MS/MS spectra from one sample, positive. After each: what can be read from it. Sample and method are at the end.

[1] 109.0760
68.050 4 C4H6N+ loss of C2H3N
69.045 1 C3H5N2+ loss of C3H4
82.065 1 C5H8N+ loss of HCN
87.004 1
92.049 1 C6H6N+ loss of NH3
93.057 1 C6H7N+•
109.076 100 precursor
-> The ion is C6H9N2+. Estimated probability 1.00. Retention time: 11.7 min.

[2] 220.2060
72.081 2 C4H10N+
81.898 2
87.977 7
120.081 2 C8H10N+
122.096 2 C8H12N+ loss of C7H14
127.927 2
134.097 3 C9H12N+ loss of C6H14
148.112 26 C10H14N+ loss of C5H12
156.970 10
162.128 10 C11H16N+ loss of C4H10
176.144 18 C12H18N+ loss of C3H8
202.160 3
220.206 100 precursor
-> The ion is C15H26N+. Estimated probability 1.00. Retention time: 11.8 min.

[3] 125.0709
59.061 1
83.061 17 C4H7N2+ loss of C2H2O
84.045 40 C4H6NO+ loss of C2H3N
84.056 11
84.081 1
107.060 6 C6H7N2+ loss of H2O
125.071 100 precursor
-> The ion is C6H9N2O+. Likely class: Diazines. Estimated probability 1.00. Retention time: 11.8 min.

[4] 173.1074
117.057 1 C8H7N+•
132.081 1 C9H10N+ loss of C2H3N
173.107 100 precursor
-> The ion is C11H13N2+. Estimated probability 0.99. Retention time: 11.8 min.

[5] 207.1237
58.066 71 C3H8N+
83.061 37 C4H7N2+
107.060 20 C6H7N2+
115.964 19
123.044 37
124.087 52 C6H10N3+ loss of C4H5NO
148.087 61 C8H10N3+ loss of C2H5NO
148.112 15
149.060 24
165.114 70 C8H13N4+ loss of C2H2O
166.097 32 C8H12N3O+ loss of C2H3N
189.090 22 C10H11N3O+•
190.097 55 C10H12N3O+ loss of NH3
207.123 100 precursor
-> The ion is C10H15N4O+. Estimated probability 0.98. Retention time: 11.8 min.

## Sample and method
Organism: Rattus norvegicus
Mass spectrometer: Q Exactive
Extract: 50% MeOH
Method: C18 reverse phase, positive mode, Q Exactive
Setting: site NY
Material: cecum
Study: CMI - SEED - Cecum Metabolomics
Keywords: rat, cecum, SEED, CMI
MassIVE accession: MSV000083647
